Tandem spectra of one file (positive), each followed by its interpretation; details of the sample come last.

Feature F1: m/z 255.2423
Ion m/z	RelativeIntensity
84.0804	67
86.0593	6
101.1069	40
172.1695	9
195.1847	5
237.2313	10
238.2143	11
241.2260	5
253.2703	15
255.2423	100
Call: Composition C15H31N2O+; not identified further. RT = 11.3 min.
Assigned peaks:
  84.0804 C5H10N+
  86.0593 C4H8NO+
  101.1069 C5H13N2+
  172.1695 C10H22NO+ (C5H9N lost)
  195.1847 C12H23N2+ (C3H8O lost)
  237.2313 C15H29N2+ (H2O lost)
  241.2260 C14H29N2O+ (CH2 lost)
  255.2423 C15H31N2O+ precursor

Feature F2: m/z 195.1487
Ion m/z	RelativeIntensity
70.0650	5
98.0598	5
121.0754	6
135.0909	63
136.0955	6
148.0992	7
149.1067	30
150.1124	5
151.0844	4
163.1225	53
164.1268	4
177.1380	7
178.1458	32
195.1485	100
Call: Composition C11H19N2O+; not identified further. RT = 6.6 min.
Assigned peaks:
  70.0650 C4H8N+
  98.0598 C5H8NO+ (C6H11N lost)
  121.0754 C7H9N2+ (C4H10O lost)
  135.0909 C8H11N2+ (C3H8O lost)
  148.0992 C9H12N2+•
  149.1067 C9H13N2+ (C2H6O lost)
  163.1225 C10H15N2+ (CH4O lost)
  177.1380 C11H17N2+ (H2O lost)
  178.1458 C11H18N2+•
  195.1485 C11H19N2O+ precursor

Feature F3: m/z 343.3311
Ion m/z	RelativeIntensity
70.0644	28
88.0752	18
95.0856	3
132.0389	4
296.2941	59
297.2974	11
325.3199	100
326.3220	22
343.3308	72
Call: C20H43N2O2+; most likely C20H42N2O2 as [M+H]+. No structure assigned. RT = 11.5 min.
Assigned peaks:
  70.0644 C4H8N+
  88.0752 C4H10NO+
  296.2941 C19H38NO+ (CH5NO lost)
  325.3199 C20H41N2O+ (H2O lost)
  343.3308 C20H43N2O2+ precursor

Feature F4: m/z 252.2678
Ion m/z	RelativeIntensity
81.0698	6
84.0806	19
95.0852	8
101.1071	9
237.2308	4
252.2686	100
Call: Composition C17H34N+; not identified further. RT = 11.3 min.
Assigned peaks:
  81.0698 C6H9+
  84.0806 C5H10N+
  95.0852 C7H11+
  252.2686 C17H34N+ precursor

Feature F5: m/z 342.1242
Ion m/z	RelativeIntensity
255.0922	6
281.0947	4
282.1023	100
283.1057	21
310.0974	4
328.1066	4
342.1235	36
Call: C21H16N3O2+; most likely C21H15N3O2 as [M+H]+. No structure assigned. RT = 8.6 min.
Assigned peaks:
  255.0922 C18H11N2+ (C3H5NO2 lost)
  282.1023 C19H12N3+ (C2H4O2 lost)
  310.0974 C20H12N3O+ (CH4O lost)
  342.1235 C21H16N3O2+ precursor
Chance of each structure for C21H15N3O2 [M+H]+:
  COC(=O)c1cc2c([nH]c3ccccc32)c(-c2c[nH]c3ccccc23)n1 (0.45)
  COC(=O)c1cc2c([nH]c3ccccc32)c(-c2cc3ccccc3[nH]2)n1 (0.17)
  not listed (0.38)

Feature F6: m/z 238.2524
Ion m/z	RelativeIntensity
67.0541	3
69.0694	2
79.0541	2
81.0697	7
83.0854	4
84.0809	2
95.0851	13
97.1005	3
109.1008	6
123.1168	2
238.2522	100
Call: Composition C16H32N+; not identified further. RT = 10.6 min.
Assigned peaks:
  67.0541 C5H7+
  69.0694 C5H9+
  79.0541 C6H7+
  81.0697 C6H9+
  83.0854 C6H11+
  84.0809 C5H10N+
  95.0851 C7H11+
  97.1005 C7H13+
  109.1008 C8H13+
  123.1168 C9H15+
  238.2522 C16H32N+ precursor

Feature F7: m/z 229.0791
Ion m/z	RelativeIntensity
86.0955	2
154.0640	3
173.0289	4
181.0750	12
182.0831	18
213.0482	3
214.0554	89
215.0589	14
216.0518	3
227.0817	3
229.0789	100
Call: C13H13N2S+; most likely C13H12N2S as [M+H]+. No structure assigned. RT = 6.3 min.
Assigned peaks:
  181.0750 C12H9N2+ (CH4S lost)
  182.0831 C12H10N2+•
  214.0554 C12H10N2S+•
  229.0789 C13H13N2S+ precursor
Chance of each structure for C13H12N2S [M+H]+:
  1-methyl-4-methylthio-beta-carboline, CSc1cnc(C)c2[nH]c3ccccc3c12 (0.38)
  CSc1ccc2c(c1)[nH]c1c(C)nccc12 (in silico) (0.03)
  CSc1cc2c([nH]c3ccccc32)c(C)n1 (in silico) (0.03)
  not listed (0.56)

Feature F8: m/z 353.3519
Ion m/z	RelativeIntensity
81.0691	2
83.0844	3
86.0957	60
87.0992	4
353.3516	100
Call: C22H45N2O+; most likely C22H44N2O as [M+H]+. No structure assigned. RT = 11.9 min.
Assigned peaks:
  83.0844 C6H11+
  86.0957 C5H12N+
  353.3516 C22H45N2O+ precursor

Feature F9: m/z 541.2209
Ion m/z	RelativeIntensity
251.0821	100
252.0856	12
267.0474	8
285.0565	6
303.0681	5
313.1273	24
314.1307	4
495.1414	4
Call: Unknown. RT = 2.9 min

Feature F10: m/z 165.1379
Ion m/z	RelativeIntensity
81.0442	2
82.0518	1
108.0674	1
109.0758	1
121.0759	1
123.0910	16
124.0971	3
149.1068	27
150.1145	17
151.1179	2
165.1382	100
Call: C10H17N2+; most likely C10H16N2 as [M+H]+. No structure assigned. RT = 1.6 min.
Assigned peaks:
  81.0442 C4H5N2+ (C6H12 lost)
  109.0758 C6H9N2+ (C4H8 lost)
  123.0910 C7H11N2+ (C3H6 lost)
  149.1068 C9H13N2+ (CH4 lost)
  150.1145 C9H14N2+•
  165.1382 C10H17N2+ precursor
Chance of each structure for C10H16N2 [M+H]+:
  CC(C)c1cnc2n1CCCC2 (0.07)
  2,5-Diisopropyl-pyrazine, CC(C)c1cnc(C(C)C)cn1 (0.04)
  not listed (0.89)

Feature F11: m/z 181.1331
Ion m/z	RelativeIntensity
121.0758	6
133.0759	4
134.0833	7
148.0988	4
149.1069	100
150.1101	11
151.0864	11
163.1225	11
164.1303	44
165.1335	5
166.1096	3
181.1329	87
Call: C10H17N2O+; most likely C10H16N2O as [M+H]+. No structure assigned. RT = 5.6 min.
Assigned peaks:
  121.0758 C7H9N2+ (C3H8O lost)
  133.0759 C8H9N2+ (C2H8O lost)
  149.1069 C9H13N2+ (CH4O lost)
  151.0864 C8H11N2O+ (C2H6 lost)
  163.1225 C10H15N2+ (H2O lost)
  164.1303 C10H16N2+•
  181.1329 C10H17N2O+ precursor
Chance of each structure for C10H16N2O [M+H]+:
  1-oxido-2,5-di(propan-2-yl)pyrazin-1-ium, CC(C)c1c[n+]([O-])c(C(C)C)cn1 (0.36)
  not listed (0.64)

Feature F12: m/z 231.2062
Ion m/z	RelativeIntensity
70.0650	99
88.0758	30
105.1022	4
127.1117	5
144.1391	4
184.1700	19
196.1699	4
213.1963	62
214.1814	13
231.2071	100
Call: C12H27N2O2+; most likely C12H26N2O2 as [M+H]+. No structure assigned. RT = 5.5 min.
Assigned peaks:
  70.0650 C4H8N+
  88.0758 C4H10NO+
  105.1022 C4H13N2O+
  127.1117 C8H15O+
  184.1700 C11H22NO+ (CH5NO lost)
  213.1963 C12H25N2O+ (H2O lost)
  231.2071 C12H27N2O2+ precursor

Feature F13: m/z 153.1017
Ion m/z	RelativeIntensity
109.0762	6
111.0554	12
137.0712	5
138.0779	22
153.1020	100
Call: C8H13N2O+; most likely C8H12N2O as [M+H]+. No structure assigned. RT = 3.5 min.
Assigned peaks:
  109.0762 C6H9N2+ (C2H4O lost)
  111.0554 C5H7N2O+ (C3H6 lost)
  137.0712 C7H9N2O+ (CH4 lost)
  138.0779 C7H10N2O+•
  153.1020 C8H13N2O+ precursor
Chance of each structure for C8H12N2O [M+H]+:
  2-isopropyl-3-methoxypyrazine, COc1nccnc1C(C)C (0.27)
  2-Isopropyl-5-methoxypyrazine, COc1cnc(C(C)C)cn1 (0.16)
  2-isopropyl-6-methoxypyrazine, COc1cncc(C(C)C)n1 (0.15)
  Cc1nc(C(C)C)ncc1O (in silico) (0.06)
  not listed (0.36)

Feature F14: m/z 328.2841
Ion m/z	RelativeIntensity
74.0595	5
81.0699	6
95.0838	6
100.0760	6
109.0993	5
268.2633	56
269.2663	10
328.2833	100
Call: Composition C19H38NO3+; not identified further. RT = 10.5 min.
Assigned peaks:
  74.0595 C3H8NO+
  81.0699 C6H9+
  100.0760 C5H10NO+
  268.2633 C17H34NO+ (C2H4O2 lost)
  328.2833 C19H38NO3+ precursor

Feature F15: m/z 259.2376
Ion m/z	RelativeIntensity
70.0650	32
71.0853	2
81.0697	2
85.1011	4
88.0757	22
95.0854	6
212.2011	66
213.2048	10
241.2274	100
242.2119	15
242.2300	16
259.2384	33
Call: C14H31N2O2+; most likely C14H30N2O2 as [M+H]+. No structure assigned. RT = 7.3 min.
Assigned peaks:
  70.0650 C4H8N+
  88.0757 C4H10NO+
  95.0854 C7H11+
  212.2011 C13H26NO+ (CH5NO lost)
  241.2274 C14H29N2O+ (H2O lost)
  242.2119 C14H28NO2+ (NH3 lost)
  259.2384 C14H31N2O2+ precursor

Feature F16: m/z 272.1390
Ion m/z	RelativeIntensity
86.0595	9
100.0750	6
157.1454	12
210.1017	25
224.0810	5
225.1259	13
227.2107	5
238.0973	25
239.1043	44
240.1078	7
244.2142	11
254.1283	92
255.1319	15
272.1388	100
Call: C15H18N3O2+; most likely C15H17N3O2 as [M+H]+. No structure assigned. RT = 10.4 min.
Assigned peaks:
  86.0595 C4H8NO+
  100.0750 C5H10NO+
  210.1017 C13H12N3+ (C2H6O2 lost)
  224.0810 C13H10N3O+ (C2H8O lost)
  225.1259 C14H15N3+•
  238.0973 C14H12N3O+ (CH6O lost)
  239.1043 C14H13N3O+•
  254.1283 C15H16N3O+ (H2O lost)
  272.1388 C15H18N3O2+ precursor

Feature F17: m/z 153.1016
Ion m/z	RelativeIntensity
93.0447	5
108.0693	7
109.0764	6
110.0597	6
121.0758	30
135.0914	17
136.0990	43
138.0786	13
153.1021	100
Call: C8H13N2O+; most likely C8H12N2O as [M+H]+. No structure assigned. RT = 3.0 min.
Assigned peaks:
  93.0447 C5H5N2+ (C3H8O lost)
  109.0764 C6H9N2+ (C2H4O lost)
  110.0597 C6H8NO+ (C2H5N lost)
  121.0758 C7H9N2+ (CH4O lost)
  135.0914 C8H11N2+ (H2O lost)
  136.0990 C8H12N2+•
  138.0786 C7H10N2O+•
  153.1021 C8H13N2O+ precursor
Chance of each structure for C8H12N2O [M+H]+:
  5-methyl-1-oxido-2-propan-2-ylpyrazin-1-ium, Cc1c[n+]([O-])c(C(C)C)cn1 (0.07)
  2-methyl-1-oxido-5-propan-2-ylpyrazin-1-ium, Cc1cnc(C(C)C)c[n+]1[O-] (0.04)
  not listed (0.89)

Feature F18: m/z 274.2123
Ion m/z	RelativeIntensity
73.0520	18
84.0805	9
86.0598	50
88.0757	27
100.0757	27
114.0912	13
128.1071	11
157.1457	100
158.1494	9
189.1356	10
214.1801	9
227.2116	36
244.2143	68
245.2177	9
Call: Level 2: Fragin | C13H27N3O3 | [M+H]+ | O=C(CCCCCCC)NCC(C(C)C)[N+]([O-])=NO. RT = 9.2 min.
Assigned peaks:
  84.0805 C5H10N+
  86.0598 C4H8NO+
  88.0757 C4H10NO+
  100.0757 C5H10NO+
  114.0912 C6H12NO+
  128.1071 C7H14NO+
  214.1801 C12H24NO2+ (CH4N2O lost)

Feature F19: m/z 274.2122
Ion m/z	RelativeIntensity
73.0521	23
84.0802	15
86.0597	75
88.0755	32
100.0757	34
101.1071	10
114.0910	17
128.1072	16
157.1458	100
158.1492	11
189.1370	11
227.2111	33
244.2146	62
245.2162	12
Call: [M+H]+, C13H27N3O3, CCCCCCCC(=O)NCC(C(C)C)[N+]([O-])=NO, Fragin [level 2]. RT = 10.1 min.
Assigned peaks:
  84.0802 C5H10N+
  86.0597 C4H8NO+
  88.0755 C4H10NO+
  100.0757 C5H10NO+
  101.1071 C5H13N2+
  114.0910 C6H12NO+
  128.1072 C7H14NO+
  189.1370 C12H17N2+ (CH11NO3 lost)

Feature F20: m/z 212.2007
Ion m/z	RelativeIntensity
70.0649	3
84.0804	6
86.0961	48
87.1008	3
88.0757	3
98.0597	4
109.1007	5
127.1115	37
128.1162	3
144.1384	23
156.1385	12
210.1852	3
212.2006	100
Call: C13H26NO+; most likely C13H25NO as [M+H]+. No structure assigned. RT = 9.2 min.
Assigned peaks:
  70.0649 C4H8N+
  84.0804 C5H10N+
  86.0961 C5H12N+
  88.0757 C4H10NO+
  98.0597 C5H8NO+
  109.1007 C8H13+
  127.1115 C8H15O+ (C5H11N lost)
  144.1384 C8H18NO+ (C5H8 lost)
  156.1385 C9H18NO+ (C4H8 lost)
  212.2006 C13H26NO+ precursor
Chance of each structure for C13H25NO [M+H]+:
  C=CCCCNC(=O)CCCCCCC (in silico) (0.12)
  1-(2-methylpyrrolidin-1-yl)octan-1-one, CCCCCCCC(=O)N1CCCC1C (0.04)
  not listed (0.84)

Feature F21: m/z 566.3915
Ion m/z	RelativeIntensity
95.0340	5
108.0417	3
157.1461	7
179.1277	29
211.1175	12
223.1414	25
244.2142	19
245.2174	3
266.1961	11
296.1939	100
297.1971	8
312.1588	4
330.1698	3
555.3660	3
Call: No confident match or formula. RT = 9.3 min

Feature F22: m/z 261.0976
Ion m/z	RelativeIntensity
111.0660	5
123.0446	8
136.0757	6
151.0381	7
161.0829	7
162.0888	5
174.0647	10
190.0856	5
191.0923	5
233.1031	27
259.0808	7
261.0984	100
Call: C12H13N4O3+; most likely C12H12N4O3 as [M+H]+. No structure assigned. RT = 3.4 min.
Assigned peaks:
  111.0660 C4H7N4+
  123.0446 C7H7O2+
  136.0757 C8H10NO+
  151.0381 C8H7O3+
  161.0829 C10H11NO+•
  162.0888 C8H10N4+•
  174.0647 C9H8N3O+ (C3H5NO2 lost)
  190.0856 C11H12NO2+ (CHN3O lost)
  191.0923 C9H11N4O+ (C3H2O2 lost)
  233.1031 C11H13N4O2+ (CO lost)
  261.0984 C12H13N4O3+ precursor
Chance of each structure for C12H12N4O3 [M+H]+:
  Nc1ncc(Cc2cc(O)c(C=O)c(O)c2)c(N)n1 (in silico) (0.16)
  not listed (0.84)

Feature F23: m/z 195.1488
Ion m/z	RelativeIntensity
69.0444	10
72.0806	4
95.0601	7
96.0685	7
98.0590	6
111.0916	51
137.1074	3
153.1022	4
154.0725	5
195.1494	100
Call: Composition C11H19N2O+; not identified further. RT = 5.2 min.
Assigned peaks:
  69.0444 C3H5N2+
  72.0806 C4H10N+
  95.0601 C5H7N2+
  98.0590 C5H8NO+ (C6H11N lost)
  111.0916 C6H11N2+ (C5H8O lost)
  137.1074 C8H13N2+ (C3H6O lost)
  153.1022 C8H13N2O+ (C3H6 lost)
  195.1494 C11H19N2O+ precursor

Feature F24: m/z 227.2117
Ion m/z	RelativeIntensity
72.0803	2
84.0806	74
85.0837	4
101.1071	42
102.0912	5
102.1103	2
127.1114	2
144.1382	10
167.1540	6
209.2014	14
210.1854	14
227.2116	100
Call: Level 3: related to the [M+H]+ ion of a known compound, CCCCCCCC(=O)NCCCCCN, with -H2 (-2.0157 Da). So [M+H]+ of C13H26N2O. Likely change: two fewer hydrogens (one more ring or double bond). The link is tentative. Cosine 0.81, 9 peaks. Co-elutes with F18, which gives this ion as a fragment: possibly formed in the source. RT = 9.2 min.
Assigned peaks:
  84.0806 C5H10N+
  101.1071 C5H13N2+
  127.1114 C8H15O+
  144.1382 C8H18NO+ (C5H9N lost)
  210.1854 C13H24NO+ (NH3 lost)
  227.2116 C13H27N2O+ precursor

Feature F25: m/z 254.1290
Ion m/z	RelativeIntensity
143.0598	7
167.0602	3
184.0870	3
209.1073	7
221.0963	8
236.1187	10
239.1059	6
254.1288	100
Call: C15H16N3O+; most likely C15H15N3O as [M+H]+. No structure assigned. RT = 9.0 min.
Assigned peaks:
  143.0598 C9H7N2+
  167.0602 C11H7N2+ (C4H9NO lost)
  184.0870 C11H10N3+ (C4H6O lost)
  209.1073 C14H13N2+ (CH3NO lost)
  236.1187 C15H14N3+ (H2O lost)
  254.1288 C15H16N3O+ precursor

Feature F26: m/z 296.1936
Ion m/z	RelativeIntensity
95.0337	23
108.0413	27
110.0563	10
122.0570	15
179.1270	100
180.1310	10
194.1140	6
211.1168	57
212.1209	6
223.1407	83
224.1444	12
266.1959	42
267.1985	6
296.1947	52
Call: Not annotated. RT = 11.8 min

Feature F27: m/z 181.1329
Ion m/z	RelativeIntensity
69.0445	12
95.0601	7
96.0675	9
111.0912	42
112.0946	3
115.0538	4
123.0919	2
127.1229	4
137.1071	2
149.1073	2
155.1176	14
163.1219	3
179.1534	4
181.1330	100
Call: C10H17N2O+; most likely C10H16N2O as [M+H]+. No structure assigned. RT = 3.4 min.
Assigned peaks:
  69.0445 C3H5N2+
  95.0601 C5H7N2+ (C5H10O lost)
  111.0912 C6H11N2+ (C4H6O lost)
  123.0919 C7H11N2+ (C3H6O lost)
  127.1229 C7H15N2+ (C3H2O lost)
  137.1071 C8H13N2+ (C2H4O lost)
  149.1073 C9H13N2+ (CH4O lost)
  155.1176 C8H15N2O+ (C2H2 lost)
  163.1219 C10H15N2+ (H2O lost)
  181.1330 C10H17N2O+ precursor
Chance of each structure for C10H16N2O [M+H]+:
  2-(2-propan-2-ylimidazol-1-yl)cyclobutan-1-ol, CC(C)c1nccn1C1CCC1O (0.12)
  not listed (0.88)

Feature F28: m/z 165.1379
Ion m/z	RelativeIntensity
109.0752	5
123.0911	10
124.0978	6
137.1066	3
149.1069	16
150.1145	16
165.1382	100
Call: C10H17N2+; most likely C10H16N2 as [M+H]+. No structure assigned. RT = 2.1 min.
Assigned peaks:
  109.0752 C6H9N2+ (C4H8 lost)
  123.0911 C7H11N2+ (C3H6 lost)
  137.1066 C8H13N2+ (C2H4 lost)
  149.1069 C9H13N2+ (CH4 lost)
  150.1145 C9H14N2+•
  165.1382 C10H17N2+ precursor
Chance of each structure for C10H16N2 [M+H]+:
  CC(C)c1cnc2n1CCCC2 (0.07)
  2,5-Diisopropyl-pyrazine, CC(C)c1cnc(C(C)C)cn1 (0.04)
  not listed (0.89)

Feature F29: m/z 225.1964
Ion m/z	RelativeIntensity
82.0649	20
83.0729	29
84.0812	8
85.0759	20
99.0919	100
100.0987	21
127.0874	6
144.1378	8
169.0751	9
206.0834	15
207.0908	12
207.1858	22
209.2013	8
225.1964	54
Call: Composition C13H25N2O+; not identified further. RT = 9.0 min.
Assigned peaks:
  82.0649 C5H8N+
  84.0812 C5H10N+
  85.0759 C4H9N2+
  99.0919 C5H11N2+
  144.1378 C8H18NO+ (C5H7N lost)
  207.1858 C13H23N2+ (H2O lost)
  225.1964 C13H25N2O+ precursor

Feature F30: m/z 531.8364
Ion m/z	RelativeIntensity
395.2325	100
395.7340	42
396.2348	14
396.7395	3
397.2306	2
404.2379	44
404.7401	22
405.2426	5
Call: Not annotated. RT = 9.6 min

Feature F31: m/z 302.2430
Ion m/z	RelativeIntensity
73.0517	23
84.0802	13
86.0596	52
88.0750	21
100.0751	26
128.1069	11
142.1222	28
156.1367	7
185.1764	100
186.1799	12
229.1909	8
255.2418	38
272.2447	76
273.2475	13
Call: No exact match. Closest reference: Fragin, CCCCCCCC(=O)NCC(C(C)C)[N+]([O-])=NO ([M+H]+ 274.2125), shifted by +28.0313 (+C2H4). So [M+H]+ of C15H31N3O3. Suggests C2H4 more (chain two carbons longer, or two methyls). RT = 11.4 min.
Assigned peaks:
  84.0802 C5H10N+
  86.0596 C4H8NO+
  88.0750 C4H10NO+
  100.0751 C5H10NO+
  128.1069 C7H14NO+
  142.1222 C8H16NO+
  229.1909 C12H25N2O2+ (C3H7NO lost)

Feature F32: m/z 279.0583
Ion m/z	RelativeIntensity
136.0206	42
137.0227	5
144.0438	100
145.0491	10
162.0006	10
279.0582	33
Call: C16H11N2OS+; most likely C16H10N2OS as [M+H]+. No structure assigned. RT = 10.9 min.
Assigned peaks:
  136.0206 C7H6NS+
  144.0438 C9H6NO+
  279.0582 C16H11N2OS+ precursor
Chance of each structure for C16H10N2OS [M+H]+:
  O=C(c1nc2ccccc2s1)c1c[nH]c2ccccc12 (in silico) (0.21)
  not listed (0.79)

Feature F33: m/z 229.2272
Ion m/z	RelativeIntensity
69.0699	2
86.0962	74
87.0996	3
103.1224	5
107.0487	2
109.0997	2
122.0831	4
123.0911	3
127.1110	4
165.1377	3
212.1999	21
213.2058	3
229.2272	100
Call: Level 2: C13H28N2O | [M+H]+ | CCCCCCCC(=O)NCCCCCN Stereochemistry is not determined. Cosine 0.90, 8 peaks. RT = 6.0 min.
Assigned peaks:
  69.0699 C5H9+
  86.0962 C5H12N+
  103.1224 C5H15N2+
  127.1110 C8H15O+
  212.1999 C13H26NO+ (NH3 lost)
  229.2272 C13H29N2O+ precursor

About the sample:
Sample origin: Burkholderia
Acquired on: impact
Extract: ethyl acetate
Medium: LB
Time: 48 h
Strain: Burkholderia cenocepacia K56-2
Dataset: Burkholderia trimethoprim LB
